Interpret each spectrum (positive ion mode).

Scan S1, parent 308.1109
minor (≤ 15 %): 70.0655 [C4H8N+]	84.0810 [C5H10N+]	86.0967 [C5H12N+]	101.0599 [C5H9O2+]	120.0811 [C8H10N+ (loss of C5H9NaO6)]	129.1025	130.0867 [C6H12NO2+ (loss of C7H7NaO4)]	166.0865 [C9H12NO2+ (loss of C4H7NaO4)]	191.1186	209.1292	260.0899 [C12H15NNaO4+ (loss of CH4O2)]	271.1114	282.1932. major (> 15 %): 308.1108 [precursor].
What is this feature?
Composition C13H19NNaO6+; not identified further. Another ion of the same compound would help confirm this. (p = 0.91). RT = 1.2 min

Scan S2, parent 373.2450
minor (≤ 15 %): 87.1000	185.1291 [C9H17N2O2+ (loss of C8H16N2O3)]	186.1688	199.1810 [C11H23N2O+ (loss of C6H10N2O4)]	214.1637	284.1971 [C14H26N3O3+ (loss of C3H7NO2)]. major (> 15 %): 72.0811 [C4H10N+]	86.0966 [C5H12N+]	161.0922 [C6H13N2O3+]	185.1654 [C10H21N2O+ (loss of C7H12N2O4)]	213.1602 [C11H21N2O2+ (loss of C6H12N2O3)].
Identity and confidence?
Ion C17H33N4O5+, likely [M+H]+ of C17H32N4O5; structure open. Class: Polypeptides. (p = 1.00). RT = 1.2 min.
Candidates for C17H32N4O5 [M+H]+, with the chance of each: 0.15 CCC(C)C(NC(=O)C(N)C(C)C)C(=O)NC(C)C(=O)NC(C)C(=O)O (in silico); 0.85 not listed

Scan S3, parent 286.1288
minor (≤ 15 %): 72.0811 [C4H10N+]	81.0337 [C5H5O+]	101.0599 [C5H9O2+ (loss of C8H11NO4)]	177.1108	205.1057. major (> 15 %): 134.0968 [C9H12N+ (loss of C4H8O6)]	162.0917 [C10H12NO+ (loss of C3H8O5)]	176.1075 [C11H14NO+ (loss of C2H6O5)]	180.1023 [C10H14NO2+ (loss of C3H6O4)]	192.1024 [C11H14NO2+ (loss of C2H6O4)]	204.1024 [C12H14NO2+ (loss of CH6O4)]	210.1129 [C11H16NO3+ (loss of C2H4O3)]	222.1128 [C12H16NO3+ (loss of CH2O2 + H2O)]	240.1238 [C12H18NO4+ (loss of CH2O2)].
Which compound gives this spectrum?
Ion C13H20NO6+, likely [M+H]+ of C13H19NO6; structure open. (p = 0.95). RT = 1.2 min

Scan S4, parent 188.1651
minor (≤ 15 %): 55.0548 [C4H7+ (loss of C6H15NO2)]	71.0859 [C5H11+ (loss of C5H11NO2)]	83.0493 [C5H7O+ (loss of C5H15NO)]	88.1122 [C5H14N+ (loss of C5H8O2)]	102.0632	118.0864 [C5H12NO2+ (loss of C5H10)]	125.0601	130.0503	142.0326	142.1594 [C9H20N+ (loss of CH2O2)]	146.0604. major (> 15 %): 100.0758 [C5H10NO+ (loss of C5H12O)]	101.0599 [C5H9O2+ (loss of C5H13N)]	188.1650 [precursor].
Annotation?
Ion C10H22NO2+, likely [M+H]+ of C10H21NO2; structure open. (p = 0.97). RT = 1.2 min.
Candidates for C10H21NO2 [M+H]+, with the chance of each: 0.05 5-(pentan-2-ylamino)pentanoic acid, CCCC(C)NCCCCC(=O)O; 0.05 3-methyl-2-(pentan-2-ylamino)butanoic acid, CCCC(C)NC(C(=O)O)C(C)C; 0.90 not listed

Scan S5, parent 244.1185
minor (≤ 15 %): 55.0548 [C4H7+ (loss of C7H11NO5)]	98.0602 [C5H8NO+ (loss of C6H10O4)]	100.0758 [C5H10NO+ (loss of C6H8O4)]	112.0760 [C6H10NO+ (loss of C5H8O4)]	126.0554 [C6H8NO2+ (loss of C5H10O3)]	130.0867 [C6H12NO2+ (loss of C5H6O3)]	144.1024 [C7H14NO2+ (loss of C4H4O3)]. major (> 15 %): 101.0599 [C5H9O2+ (loss of C6H9NO3)]	113.9640	180.1023 [C10H14NO2+ (loss of CH2O2 + H2O)]	184.0974 [C9H14NO3+ (loss of C2H4O2)]	198.1131 [C10H16NO3+ (loss of CH2O2)]	226.1076 [C11H16NO4+ (loss of H2O)]	244.1183 [precursor].
Identity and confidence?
Composition C11H18NO5+; not identified further. (p = 0.99). RT = 1.3 min

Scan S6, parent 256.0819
major (> 15 %): 70.0655 [C4H8N+ (loss of C7H6O6)]	112.0759 [C6H10NO+ (loss of C5H4O5)]	126.0553 [C6H8NO2+ (loss of C5H6O4)]	134.0605 [C8H8NO+ (loss of C3H6O5)]	140.0711 [C7H10NO2+ (loss of C4H4O4)]	152.0710 [C8H10NO2+ (loss of C3H4O4)]	177.0551 [C10H9O3+ (loss of CH5NO3)]	180.0659 [C9H10NO3+ (loss of C2H4O3)]	192.0661 [C10H10NO3+ (loss of CH2O2 + H2O)]	195.0659 [C10H11O4+ (loss of CH3NO2)]	198.0769 [C9H12NO4+ (loss of C2H2O2)]	210.0767 [C10H12NO4+ (loss of CH2O2)]	238.0713 [C11H12NO5+ (loss of H2O)]	240.1231.
Best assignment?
Ion C11H14NO6+, likely [M+H]+ of C11H13NO6; structure open. (p = 0.97). RT = 1.4 min

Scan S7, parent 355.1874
minor (≤ 15 %): 70.0656 [C4H8N+]	84.0810 [C5H10N+]	101.0600 [C5H9O2+]	111.0443 [C6H7O2+]	116.0709 [C5H10NO2+]	120.0811 [C8H10N+]	143.0820 [C6H11N2O2+]	187.1081 [C8H15N2O3+ (loss of C9H12O3)]	236.1290 [C13H18NO3+ (loss of C4H9NO3)]	255.1345 [C12H19N2O4+ (loss of C5H8O2)]	295.1772	309.1807 [C16H25N2O4+ (loss of CH2O2)]	337.1765 [C17H25N2O5+ (loss of H2O)]. major (> 15 %): 355.1872 [precursor].
Best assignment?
Composition C17H27N2O6+; not identified further. (p = 0.94). RT = 1.4 min

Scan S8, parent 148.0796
minor (≤ 15 %): 130.0503. major (> 15 %): 75.0266 [C3H7S+ (loss of C3H7NO)]	84.0446 [C4H6NO+ (loss of C2H8S)]	100.0759 [C5H10NO+ (loss of CH4S)]	102.0552.
Identity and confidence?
Ion C6H14NOS+, likely [M+H]+ of C6H13NOS; structure open. Class: Carboximidic acids and derivatives. (p = 0.97). RT = 1.4 min.
Candidates for C6H13NOS [M+H]+, with the chance of each: 0.22 N-(2-methylsulfanylethyl)propanamide, CCC(=O)NCCSC (in silico); 0.78 not listed

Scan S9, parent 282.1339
minor (≤ 15 %): 55.0548 [C4H7+]	84.0810 [C5H10N+ (loss of C9H10O5)]	100.0759 [C5H10NO+ (loss of C9H10O4)]	119.0900	152.0709 [C8H10NO2+ (loss of C6H10O3)]	166.0583	182.0816 [C9H12NO3+ (loss of C5H8O2)]	183.1132	265.1548. major (> 15 %): 72.0812 [C4H10N+]	101.0600 [C5H9O2+ (loss of C9H11NO3)]	118.0865 [C5H12NO2+ (loss of C9H8O3)]	165.0550 [C9H9O3+ (loss of C5H11NO2)]	282.1337 [precursor].
Which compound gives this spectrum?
Tentative composition C14H20NO5+. (p = 0.64). RT = 1.4 min

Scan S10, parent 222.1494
minor (≤ 15 %): 55.0548 [C4H7+ (loss of C9H13NO2)]	86.0966 [C5H12N+ (loss of C8H8O2)]	100.0758 [C5H10NO+ (loss of C8H10O)]	113.9641	123.1001	137.9646	141.9589	155.9751	200.9731. major (> 15 %): 101.0599 [C5H9O2+ (loss of C8H11N)]	107.0494 [C7H7O+ (loss of C6H13NO)]	118.0865 [C5H12NO2+ (loss of C8H8)]	122.0968 [C8H12N+ (loss of C5H8O2)]	222.1492 [precursor].
What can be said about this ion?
Composition C13H20NO2+; not identified further. (p = 0.97). RT = 1.4 min

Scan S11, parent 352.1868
minor (≤ 15 %): 70.0656 [C4H8N+]	120.0811 [C8H10N+]	136.0761 [C8H10NO+]	165.0546 [C9H9O3+ (loss of C8H17N3O2)]	210.1238 [C10H16N3O2+ (loss of C7H10O3)]	311.0084	329.0183. major (> 15 %): 72.0812 [C4H10N+]	84.0810 [C5H10N+]	143.1183 [C7H15N2O+]	171.1131 [C8H15N2O2+ (loss of C9H11NO3)]	182.0818 [C9H12NO3+ (loss of C8H14N2O2)]	267.0178	352.1861 [precursor].
Annotation?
Ion C17H26N3O5+, likely [M+H]+ of C17H25N3O5; structure open. Class: Polypeptides. (p = 0.95). RT = 1.4 min.
Candidates for C17H25N3O5 [M+H]+, with the chance of each: 0.51 Ala-Val-Tyr, CC(N)C(=O)NC(C(=O)NC(Cc1ccc(O)cc1)C(=O)O)C(C)C; 0.10 Val-Ala-Tyr, CC(NC(=O)C(N)C(C)C)C(=O)NC(Cc1ccc(O)cc1)C(=O)O; 0.08 Gly-Leu-Tyr, CC(C)CC(NC(=O)CN)C(=O)NC(Cc1ccc(O)cc1)C(=O)O; 0.31 not listed

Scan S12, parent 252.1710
minor (≤ 15 %): 55.0548 [C4H7+ (loss of C9H15N3O2)]	84.0810 [C5H10N+ (loss of C8H12N2O2)]	101.0599 [C5H9O2+ (loss of C8H13N3)]	124.0954	152.0710 [C8H10NO2+ (loss of C5H12N2)]	235.1634	252.1706 [precursor]. major (> 15 %): 112.0759 [C6H10NO+ (loss of C7H12N2O)]	123.0920 [C7H11N2+ (loss of C6H11NO2)]	130.0867 [C6H12NO2+ (loss of C7H10N2)]	135.0921 [C8H11N2+ (loss of C5H11NO2)]	234.1604 [C13H20N3O+ (loss of H2O)].
Which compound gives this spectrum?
Composition C13H22N3O2+; not identified further. (p = 0.90). RT = 1.4 min

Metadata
Sample origin: Homo sapiens
MS platform: Q Exactive
Sample: material form: lyophilized; extract: methanol-water (1:1); material: feces; method: Q Exactive, C18 reverse phase, positive mode; treatment: vegan diet
Title: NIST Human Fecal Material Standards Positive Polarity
